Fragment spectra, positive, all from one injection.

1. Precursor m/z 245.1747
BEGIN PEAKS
[81.0701, 44] (C6H9+ (loss of C7H16O4));
[83.0857, 43] (C6H11+ (loss of C7H14O4));
[95.0856, 36] (C7H11+ (loss of C6H14O4));
[97.1013, 37] (C7H13+ (loss of C6H12O4));
[107.0856, 39] (C8H11+ (loss of C5H14O4));
[121.1013, 27] (C9H13+ (loss of C4H12O4));
[163.1483, 100] (C12H19+ (loss of CH6O4));
[173.1327, 34] (C13H17+ (loss of H8O4));
[181.1587, 45] (C12H21O+ (loss of CH2O2 + H2O));
[245.1745, 68] (C13H25O4+ precursor)
END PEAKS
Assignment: Neutral formula C13H24O4 ([M+H]+); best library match Brassylic acid, SMILES O=C(O)CCCCCCCCCCCC(=O)O. Shorthand FA 13:1;O2. The spectrum does not place double bonds or branches. Retention 4.9 min.

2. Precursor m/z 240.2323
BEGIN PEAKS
[57.0704, 9] (C4H9+ (loss of C11H21NO));
[71.0859, 11] (C5H11+ (loss of C10H19NO));
[81.0699, 12] (C6H9+ (loss of C9H21NO));
[85.0647, 9] (C5H9O+ (loss of C10H21N));
[93.0701, 8] (C7H9+ (loss of C8H21NO));
[95.0856, 33] (C7H11+ (loss of C8H19NO));
[99.0805, 5] (C6H11O+ (loss of C9H19N));
[109.1011, 9] (C8H13+ (loss of C7H17NO));
[123.0807, 8] (C8H11O+ (loss of C7H19N));
[240.2322, 100] (C15H30NO+ precursor)
END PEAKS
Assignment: Composition C15H30NO+; not identified further. Confidence 0.99. Retention 4.9 min.

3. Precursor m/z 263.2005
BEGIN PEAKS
[67.0545, 26] (C5H7+ (loss of C12H20O2));
[79.0546, 24] (C6H7+ (loss of C11H20O2));
[81.0702, 19] (C6H9+ (loss of C11H18O2));
[91.0542, 15] (C7H7+ (loss of C10H20O2));
[93.0700, 100] (C7H9+ (loss of C10H18O2));
[95.0856, 23] (C7H11+ (loss of C10H16O2));
[107.0855, 35] (C8H11+ (loss of C9H16O2));
[121.1012, 63] (C9H13+ (loss of C8H14O2));
[135.1169, 26] (C10H15+ (loss of C7H12O2));
[263.2004, 56] (C17H27O2+ precursor)
END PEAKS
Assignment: Composition C17H27O2+; not identified further. Confidence 1.00. Retention 4.9 min.

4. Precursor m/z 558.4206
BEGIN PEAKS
[57.0340, 7] (C3H5O+);
[59.0496, 100] (C3H7O+);
[104.1068, 15];
[115.0755, 5] (C6H11O2+);
[117.0911, 34] (C6H13O2+);
[175.1332, 19] (C9H19O3+);
[184.0733, 8];
[187.0965, 4] (C9H15O4+)
END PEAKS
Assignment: PPG (9), CC(O)COC(C)COC(C)COC(C)COC(C)COC(C)COC(C)COC(C)COC(C)CO; C27H56O10, [M+NH4]+. No standard was run. Likely class: Organooxygen compounds. Confidence 0.95. Retention 5.0 min.
Chance of each structure for C27H56O10 [M+NH4]+: PPG (9), CC(O)COC(C)COC(C)COC(C)COC(C)COC(C)COC(C)COC(C)COC(C)CO: 95%; other: 5%

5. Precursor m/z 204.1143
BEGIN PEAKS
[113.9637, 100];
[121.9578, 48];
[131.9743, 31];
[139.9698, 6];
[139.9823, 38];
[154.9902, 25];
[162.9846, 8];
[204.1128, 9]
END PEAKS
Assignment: No confident match or formula. Retention 5.0 min.

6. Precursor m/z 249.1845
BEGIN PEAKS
[67.0546, 25] (C5H7+ (loss of C11H18O2));
[79.0545, 32] (C6H7+ (loss of C10H18O2));
[84.9598, 66];
[91.0544, 23] (C7H7+ (loss of C9H18O2));
[93.0700, 100] (C7H9+ (loss of C9H16O2));
[107.0857, 43] (C8H11+ (loss of C8H14O2));
[121.1012, 66] (C9H13+ (loss of C7H12O2));
[125.9865, 29];
[143.9970, 27];
[249.1851, 73] (C16H25O2+ precursor)
END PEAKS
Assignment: Composition C16H25O2+; not identified further. Confidence 1.00. Retention 5.0 min.

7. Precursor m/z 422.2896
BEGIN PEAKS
[340.2283, 7] (C22H30NO2+ (loss of C2H10O3));
[372.2535, 26] (C23H34NO3+ (loss of CH6O2));
[404.2798, 100] (C24H38NO4+ (loss of H2O));
[405.2817, 9];
[422.2888, 32] (C24H40NO5+ precursor)
END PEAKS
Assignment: Ion C24H40NO5+, likely [M+H]+ of C24H39NO5; structure open. Likely class: Prenol lipids. Confidence 0.99. Retention 5.0 min.

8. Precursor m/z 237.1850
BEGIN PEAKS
[57.0704, 32] (C4H9+ (loss of C11H16O2));
[71.0494, 48] (C4H7O+ (loss of C11H18O));
[81.0700, 47] (C6H9+ (loss of C9H16O2));
[93.0700, 39] (C7H9+ (loss of C8H16O2));
[95.0856, 44] (C7H11+ (loss of C8H14O2));
[107.0857, 41] (C8H11+ (loss of C7H14O2));
[109.1013, 48] (C8H13+ (loss of C7H12O2));
[151.1122, 37] (C10H15O+ (loss of C5H10O));
[195.1382, 100] (C12H19O2+ (loss of C3H6));
[237.1850, 79] (C15H25O2+ precursor)
END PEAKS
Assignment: Ion C15H25O2+, likely [M+H]+ of C15H24O2; structure open. Confidence 0.92. Retention 5.0 min.

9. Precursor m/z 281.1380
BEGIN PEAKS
[57.0704, 44] (C4H9+);
[81.0701, 15] (C6H9+);
[85.0650, 81] (C5H9O+ (loss of C10H12O4));
[95.0854, 17] (C7H11+ (loss of C8H10O5));
[111.0804, 14] (C7H11O+ (loss of C8H10O4));
[167.0340, 28] (C8H7O4+ (loss of C7H14O));
[171.0652, 30] (C8H11O4+ (loss of C7H10O));
[209.0807, 100] (C11H13O4+ (loss of C4H8O));
[263.1273, 35] (C15H19O4+ (loss of H2O));
[281.1387, 26] (C15H21O5+ precursor)
END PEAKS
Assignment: Composition C15H21O5+; not identified further. Confidence 1.00. Retention 5.0 min.

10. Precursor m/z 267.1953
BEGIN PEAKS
[67.0546, 21] (C5H7+);
[81.0701, 37] (C6H9+ (loss of C10H18O3));
[93.0699, 27] (C7H9+ (loss of C9H18O3));
[95.0492, 66] (C6H7O+ (loss of C10H20O2));
[95.0855, 27] (C7H11+ (loss of C9H16O3));
[97.0649, 26] (C6H9O+ (loss of C10H18O2));
[107.0856, 24] (C8H11+ (loss of C8H16O3));
[207.1747, 22];
[249.1848, 100] (C16H25O2+ (loss of H2O));
[267.1954, 69] (C16H27O3+ precursor)
END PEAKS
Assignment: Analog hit: FA 18:2;O3 | [M+H-2H2O]+ | delta -26.0157 | -C2H2. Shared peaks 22, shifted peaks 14. That gives C16H27O3+. The scaffold is a hypothesis. Retention 5.1 min.

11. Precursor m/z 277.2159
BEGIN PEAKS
[67.0547, 29] (C5H7+);
[79.0545, 26] (C6H7+ (loss of C12H22O2));
[81.0700, 43] (C6H9+ (loss of C12H20O2));
[93.0699, 73] (C7H9+ (loss of C11H20O2));
[95.0855, 42] (C7H11+ (loss of C11H18O2));
[107.0856, 45] (C8H11+ (loss of C10H18O2));
[121.1011, 77] (C9H13+ (loss of C9H16O2));
[135.1170, 40] (C10H15+ (loss of C8H14O2));
[235.1700, 40] (C15H23O2+ (loss of C3H6));
[277.2161, 100] (C18H29O2+ precursor)
END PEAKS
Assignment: Composition C18H29O2+; not identified further. Confidence 1.00. Retention 5.1 min.

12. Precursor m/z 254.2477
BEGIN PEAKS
[57.0704, 20] (C4H9+ (loss of C12H23NO));
[67.0546, 18] (C5H7+ (loss of C11H25NO));
[69.0702, 11] (C5H9+ (loss of C11H23NO));
[81.0700, 36] (C6H9+ (loss of C10H23NO));
[95.0856, 35] (C7H11+ (loss of C9H21NO));
[100.0757, 31] (C5H10NO+ (loss of C11H22));
[109.1013, 33] (C8H13+ (loss of C8H19NO));
[121.1012, 19] (C9H13+ (loss of C7H19NO));
[195.1376, 11];
[254.2476, 100] (C16H32NO+ precursor)
END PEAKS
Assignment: Composition C16H32NO+; not identified further. Confidence 0.98. Retention 5.2 min.

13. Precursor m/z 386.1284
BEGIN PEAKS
[105.0699, 54] (C8H9+);
[106.0656, 4] (C7H8N+);
[156.0116, 6] (C6H6NO2S+);
[193.1353, 4];
[229.1085, 59] (C12H13N4O+ (loss of C6H7NO2S));
[230.1161, 25] (C12H14N4O+•);
[231.1238, 31] (C12H15N4O+ (loss of C6H5NO2S));
[293.0720, 5];
[320.1519, 4] (C18H18N5O+ (loss of H2O2S));
[386.1277, 100] (C18H20N5O3S+ precursor)
END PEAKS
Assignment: Ion C18H20N5O3S+, likely [M+H]+ of C18H19N5O3S; structure open. Confidence 0.95. Retention 5.2 min.

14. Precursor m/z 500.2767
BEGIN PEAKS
[62.0604, 100] (C2H8NO+);
[93.0700, 29] (C7H9+);
[98.9841, 27] (H4O4P+);
[131.0857, 38] (C10H11+);
[157.1015, 28] (C12H13+);
[201.1644, 30] (C15H21+);
[243.2112, 27] (C18H27+);
[267.2112, 45] (C20H27+);
[285.2213, 86] (C20H29O+);
[359.2582, 57] (C23H35O3+ (loss of C2H8NO4P))
END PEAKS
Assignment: [M+H]+ of LPE 20:5, C25H42NO7P (rule-based lipid annotation). Retention 5.2 min.

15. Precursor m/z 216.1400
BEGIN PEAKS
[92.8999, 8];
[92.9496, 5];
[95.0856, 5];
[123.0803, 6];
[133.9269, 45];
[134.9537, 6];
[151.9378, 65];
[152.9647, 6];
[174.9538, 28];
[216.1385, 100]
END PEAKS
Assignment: Not annotated. Retention 5.2 min.

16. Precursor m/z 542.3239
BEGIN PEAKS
[60.0812, 5] (C3H10N+);
[86.0965, 18] (C5H12N+);
[104.1070, 83] (C5H14NO+);
[124.9996, 10] (C2H6O4P+);
[184.0733, 100] (C5H15NO4P+);
[542.3262, 10] (C28H49NO7P+ precursor)
END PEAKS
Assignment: Lipid: LPC 20:5 (C28H48NO7P, [M+H]+). Retention 5.2 min.

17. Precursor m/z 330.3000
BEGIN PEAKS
[81.0701, 11] (C6H9+);
[83.0858, 13] (C6H11+);
[95.0856, 14] (C7H11+);
[97.1012, 8] (C7H13+);
[132.0653, 8] (C5H10NO3+ (loss of C14H30));
[142.1591, 18] (C9H20N+ (loss of C10H20O3));
[280.2631, 29] (C18H34NO+ (loss of CH6O2));
[312.2894, 100] (C19H38NO2+ (loss of H2O));
[313.2928, 9];
[330.3009, 34] (C19H40NO3+ precursor)
END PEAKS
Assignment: Ion C19H40NO3+, likely [M+H]+ of C19H39NO3; structure open. Confidence 0.89. Retention 5.2 min.
Chance of each structure for C19H39NO3 [M+H]+: CCCCCCCCC(N)C(O)CCCCCCCC(=O)OC (in silico): 6%; methyl 9-amino-10-hydroxyoctadecanoate, CCCCCCCCC(O)C(N)CCCCCCCC(=O)OC: 6%; other: 88%

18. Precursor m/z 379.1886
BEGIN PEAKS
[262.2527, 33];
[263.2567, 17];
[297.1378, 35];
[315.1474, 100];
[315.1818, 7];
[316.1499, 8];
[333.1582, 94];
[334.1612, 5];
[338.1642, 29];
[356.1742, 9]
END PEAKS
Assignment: No confident match or formula. Retention 5.3 min.

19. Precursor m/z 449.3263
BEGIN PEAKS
[85.0651, 6] (C5H9O+);
[107.0854, 4] (C8H11+);
[145.1012, 17] (C11H13+);
[147.1162, 5] (C11H15+);
[253.1943, 22];
[271.2054, 100] (C19H27O+ (loss of C8H18O4));
[289.2160, 50] (C19H29O2+ (loss of C8H16O3));
[397.4583, 5];
[426.4391, 5];
[431.3139, 20] (C27H43O4+ (loss of H2O))
END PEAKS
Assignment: Ion C27H45O5+, likely [M+H]+ of C27H44O5; structure open. Likely class: Steroids and steroid derivatives. Confidence 0.95. Retention 5.3 min.

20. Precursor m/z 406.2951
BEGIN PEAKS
[62.9611, 1];
[93.9489, 1];
[147.0226, 2];
[342.2423, 5] (C22H32NO2+ (loss of C2H8O2));
[360.8400, 2];
[374.2696, 29] (C23H36NO3+ (loss of CH4O));
[406.2953, 100] (C24H40NO4+ precursor)
END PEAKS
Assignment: Composition C24H40NO4+; not identified further. Confidence 0.95. Retention 5.3 min.

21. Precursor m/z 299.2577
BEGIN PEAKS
[55.0547, 34] (C4H7+);
[57.0704, 41] (C4H9+);
[69.0702, 94] (C5H9+);
[81.0701, 77] (C6H9+);
[83.0857, 97] (C6H11+);
[95.0858, 71] (C7H11+);
[97.1013, 100] (C7H13+);
[109.1014, 41] (C8H13+ (loss of C10H22O3));
[111.1168, 43] (C8H15+ (loss of C10H20O3));
[121.1012, 41] (C9H13+ (loss of C9H22O3))
END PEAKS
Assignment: Composition C18H35O3+; not identified further. Confidence 1.00. Retention 5.3 min.

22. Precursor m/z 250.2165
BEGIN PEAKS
[81.0699, 13] (C6H9+ (loss of C10H19NO));
[93.0701, 15] (C7H9+ (loss of C9H19NO));
[107.0856, 14] (C8H11+ (loss of C8H17NO));
[121.1010, 13] (C9H13+ (loss of C7H15NO));
[135.1170, 33] (C10H15+ (loss of C6H13NO));
[138.0915, 21] (C8H12NO+ (loss of C8H16));
[191.1795, 23] (C14H23+ (loss of C2H5NO));
[208.2061, 91] (C14H26N+ (loss of C2H2O));
[209.1898, 15] (C14H25O+ (loss of C2H3N));
[250.2163, 100] (C16H28NO+ precursor)
END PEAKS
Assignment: Composition C16H28NO+; not identified further. Confidence 0.99. Retention 5.3 min.

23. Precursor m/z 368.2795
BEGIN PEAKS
[60.0812, 18] (C3H10N+);
[81.0701, 6] (C6H9+);
[85.0286, 100] (C4H5O2+);
[95.0856, 5] (C7H11+);
[123.1169, 6] (C9H15+);
[189.1631, 5] (C14H21+ (loss of C7H17NO4));
[368.2801, 46] (C21H38NO4+ precursor)
END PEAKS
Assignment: Composition C21H38NO4+; not identified further. Likely class: Fatty Acyls. Confidence 1.00. Retention 5.3 min.

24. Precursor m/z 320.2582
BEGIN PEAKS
[69.0703, 3] (C5H9+);
[115.0754, 6] (C6H11O2+);
[129.0910, 8] (C7H13O2+ (loss of C13H21N));
[224.1441, 2];
[232.8775, 2];
[260.2381, 3] (C18H30N+ (loss of C2H4O2));
[274.8535, 3];
[288.2318, 26] (C19H30NO+ (loss of CH4O));
[289.2332, 2];
[320.2582, 100] (C20H34NO2+ precursor)
END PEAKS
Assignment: Composition C20H34NO2+; not identified further. Confidence 1.00. Retention 5.4 min.

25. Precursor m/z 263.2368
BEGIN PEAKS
[67.0546, 38] (C5H7+ (loss of C13H24O));
[81.0702, 73] (C6H9+ (loss of C12H22O));
[93.0699, 29] (C7H9+ (loss of C11H22O));
[95.0854, 68] (C7H11+ (loss of C11H20O));
[109.1015, 51] (C8H13+ (loss of C10H18O));
[121.1011, 32] (C9H13+ (loss of C9H18O));
[123.1169, 31] (C9H15+ (loss of C9H16O));
[149.0602, 28];
[245.2264, 52] (C18H29+ (loss of H2O));
[263.2370, 100] (C18H31O+ precursor)
END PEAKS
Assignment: Composition C18H31O+; not identified further. Likely class: Fatty Acyls. Confidence 1.00. Retention 5.4 min.

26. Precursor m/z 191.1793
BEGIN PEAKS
[83.0857, 17] (C6H11+ (loss of C8H12));
[93.0699, 10] (C7H9+ (loss of C7H14));
[105.9631, 63];
[107.0856, 23] (C8H11+ (loss of C6H12));
[121.1012, 32] (C9H13+ (loss of C5H10));
[128.0193, 15];
[135.1169, 100] (C10H15+ (loss of C4H8));
[149.1326, 15] (C11H17+ (loss of C3H6));
[149.9525, 10];
[191.1794, 44] (C14H23+ precursor)
END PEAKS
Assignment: Composition C14H23+; not identified further. Confidence 1.00. Retention 5.4 min.

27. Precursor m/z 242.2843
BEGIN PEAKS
[55.0547, 3] (C4H7+ (loss of C12H29N));
[57.0704, 23] (C4H9+ (loss of C12H27N));
[71.0858, 22] (C5H11+ (loss of C11H25N));
[81.0700, 5];
[95.0855, 4];
[99.8623, 3];
[129.8443, 3];
[130.1596, 6] (C8H20N+ (loss of C8H16));
[219.9025, 3];
[242.2841, 100] (C16H36N+ precursor)
END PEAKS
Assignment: Composition C16H36N+; not identified further. Likely class: Organonitrogen compounds. Confidence 1.00. Retention 5.4 min.

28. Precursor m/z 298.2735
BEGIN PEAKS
[57.0704, 47] (C4H9+);
[67.0546, 39] (C5H7+);
[69.0702, 74] (C5H9+);
[71.0858, 53] (C5H11+);
[81.0701, 100] (C6H9+);
[83.0857, 73] (C6H11+);
[95.0856, 93] (C7H11+);
[97.1013, 69] (C7H13+);
[109.1013, 54] (C8H13+ (loss of C10H23NO2));
[121.1012, 30] (C9H13+ (loss of C9H23NO2))
END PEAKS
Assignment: Composition C18H36NO2+; not identified further. Confidence 1.00. Retention 5.4 min.

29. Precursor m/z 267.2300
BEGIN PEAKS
[67.0546, 34] (C5H7+);
[69.0703, 37] (C5H9+ (loss of C12H22O2));
[81.0700, 62] (C6H9+ (loss of C11H22O2));
[83.0858, 48] (C6H11+ (loss of C11H20O2));
[93.0700, 34] (C7H9+ (loss of C10H22O2));
[95.0856, 100] (C7H11+ (loss of C10H20O2));
[109.1015, 71] (C8H13+ (loss of C9H18O2));
[113.0960, 43] (C7H13O+ (loss of C10H18O));
[221.1903, 44] (C15H25O+ (loss of C2H6O));
[267.2305, 41] (C17H31O2+ precursor)
END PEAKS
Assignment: Composition C17H31O2+; not identified further. Confidence 1.00. Retention 5.5 min.

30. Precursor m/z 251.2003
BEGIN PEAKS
[67.0547, 32] (C5H7+ (loss of C11H20O2));
[79.0545, 26] (C6H7+ (loss of C10H20O2));
[81.0702, 58] (C6H9+ (loss of C10H18O2));
[93.0698, 30] (C7H9+ (loss of C9H18O2));
[95.0856, 80] (C7H11+ (loss of C9H16O2));
[97.0648, 23] (C6H9O+ (loss of C10H18O));
[107.0859, 20] (C8H11+ (loss of C8H16O2));
[109.1014, 49] (C8H13+ (loss of C8H14O2));
[121.1014, 27] (C9H13+ (loss of C7H14O2));
[251.2002, 100] (C16H27O2+ precursor)
END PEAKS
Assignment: Composition C16H27O2+; not identified further. Likely class: Fatty Acyls. Confidence 1.00. Retention 5.5 min.

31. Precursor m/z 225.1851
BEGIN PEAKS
[55.0548, 25] (C4H7+ (loss of C10H18O2));
[67.0546, 34] (C5H7+ (loss of C9H18O2));
[69.0702, 23] (C5H9+ (loss of C9H16O2));
[81.0701, 81] (C6H9+ (loss of C8H16O2));
[83.0857, 50] (C6H11+ (loss of C8H14O2));
[95.0856, 100] (C7H11+ (loss of C7H14O2));
[97.1013, 25] (C7H13+ (loss of C7H12O2));
[109.1012, 53] (C8H13+ (loss of C6H12O2));
[156.9752, 24];
[189.1642, 28] (C14H21+ (loss of 2 H2O))
END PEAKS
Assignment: Composition C14H25O2+; not identified further. Confidence 1.00. Retention 5.5 min.

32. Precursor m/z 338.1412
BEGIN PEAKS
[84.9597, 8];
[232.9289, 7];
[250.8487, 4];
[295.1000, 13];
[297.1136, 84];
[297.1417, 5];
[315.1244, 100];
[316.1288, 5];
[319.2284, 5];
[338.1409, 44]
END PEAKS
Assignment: Unknown. Retention 5.5 min.

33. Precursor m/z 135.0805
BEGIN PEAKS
[71.0294, 22];
[79.0546, 6] (C6H7+ (loss of C3H4O));
[91.0007, 6];
[91.0543, 13] (C7H7+ (loss of C2H4O));
[93.0699, 5] (C7H9+ (loss of C2H2O));
[94.0451, 8];
[105.0701, 10] (C8H9+ (loss of CH2O));
[107.0856, 100] (C8H11+ (loss of CO));
[108.0889, 6];
[135.0805, 9] (C9H11O+ precursor)
END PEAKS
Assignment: Ion C9H11O+, likely [M+H]+ of C9H10O; structure open. Confidence 0.98. Retention 5.5 min.
Chance of each structure for C9H10O [M+H]+: 2,4-Dimethylbenzaldehyde, Cc1ccc(C=O)c(C)c1: 12%; 3,4-Dimethylbenzaldehyde, Cc1ccc(C=O)cc1C: 9%; 3,5-Dimethylbenzaldehyde, Cc1cc(C)cc(C=O)c1: 5%; 2,3-Dimethylbenzaldehyde, Cc1cccc(C=O)c1C: 4%; other: 70%

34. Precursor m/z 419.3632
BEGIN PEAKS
[105.0699, 91] (C8H9+);
[117.0700, 34] (C9H9+);
[119.0856, 100] (C9H11+);
[120.0889, 97];
[121.0925, 36];
[131.0857, 38] (C10H11+);
[355.2992, 8] (C25H39O+ (loss of CH8N2O));
[384.3265, 78] (C26H42NO+ (loss of H2O + NH3));
[385.3302, 6];
[401.3529, 17] (C26H45N2O+ (loss of H2O))
END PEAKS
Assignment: Best ion formula, uncertain: C26H47N2O2+. Confidence 0.82. Retention 5.6 min.
Chance of each structure for C26H46N2O2 [M+H]+: CC(CCC(=O)NCCN)C1CCC2C3CCC4CC(O)CCC4(C)C3CCC12C: 15%; CC(CCC(=O)NCCN)C1CCC2C3C(O)CC4CCCCC4(C)C3CCC12C (in silico): 3%; other: 82%

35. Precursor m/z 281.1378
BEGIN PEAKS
[57.0340, 14] (C3H5O+);
[61.0289, 11] (C2H5O2+);
[69.0339, 36] (C4H5O+);
[83.0493, 14] (C5H7O+ (loss of C10H14O4));
[85.0286, 13] (C4H5O2+ (loss of C11H16O3));
[91.0390, 10] (C3H7O3+ (loss of C12H14O2));
[107.0856, 53] (C8H11+ (loss of C7H10O5));
[111.0441, 11] (C6H7O2+ (loss of C9H14O3));
[129.0546, 11] (C6H9O3+ (loss of C9H12O2));
[135.0805, 100] (C9H11O+ (loss of C6H10O4))
END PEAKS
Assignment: Composition C15H21O5+; not identified further. Confidence 1.00. Retention 5.6 min.
Chance of each structure for C15H22O6 [M+H-H2O]+: Cc1ccc(C2OC(CO)C(O)C(C(O)CO)O2)cc1C: 27%; Cc1ccc(C2OCC(O)C(C(O)C(O)CO)O2)cc1C: 9%; Cc1ccc(C2OCC(O)C(C(O)C(O)CO)O2)c(C)c1: 7%; other: 57%

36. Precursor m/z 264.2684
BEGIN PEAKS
[81.0701, 14] (C6H9+ (loss of C12H25N));
[82.0654, 19] (C5H8N+ (loss of C13H26));
[83.0855, 4] (C6H11+ (loss of C12H23N));
[93.0697, 10] (C7H9+ (loss of C11H25N));
[95.0857, 16] (C7H11+ (loss of C11H23N));
[107.0856, 7] (C8H11+ (loss of C10H23N));
[109.1013, 7] (C8H13+ (loss of C10H21N));
[121.1009, 7] (C9H13+ (loss of C9H21N));
[135.1172, 4] (C10H15+ (loss of C8H19N));
[264.2683, 100] (C18H34N+ precursor)
END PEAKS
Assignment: Composition C18H34N+; not identified further. Confidence 0.99. Retention 5.6 min.

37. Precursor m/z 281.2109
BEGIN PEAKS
[67.0547, 51] (C5H7+);
[69.0702, 36] (C5H9+);
[81.0701, 97] (C6H9+);
[95.0856, 92] (C7H11+ (loss of C10H18O3));
[107.0856, 45] (C8H11+ (loss of C9H18O3));
[109.1013, 60] (C8H13+ (loss of C9H16O3));
[135.0802, 49] (C9H11O+ (loss of C8H18O2));
[135.1167, 38] (C10H15+ (loss of C7H14O3));
[253.2144, 50];
[281.2104, 100] (C17H29O3+ precursor)
END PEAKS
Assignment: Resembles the [M+H-H2O]+ spectrum of FA 18:1;O2 (m/z 297.2424); the precursor differs by -CH4. (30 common, 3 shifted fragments) That gives C17H29O3+. The link is tentative. Retention 5.6 min.

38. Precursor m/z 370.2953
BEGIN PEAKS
[60.0813, 14] (C3H10N+);
[85.0285, 100] (C4H5O2+);
[370.2990, 33] (C21H40NO4+ precursor)
END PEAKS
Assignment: acylcarnitine; CAR 14:1; C21H39NO4; [M+H]+. Retention 5.6 min.

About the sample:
Organism or sample type: Mus musculus
Mass spectrometer: Q Exactive
Strain: C57BL/6N
Treatment: control (no sleep deprivation)
Extract: methanol-water (4:1)
Health: healthy
Material: serum
Method: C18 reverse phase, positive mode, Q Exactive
Project: ONR Primary - plasma
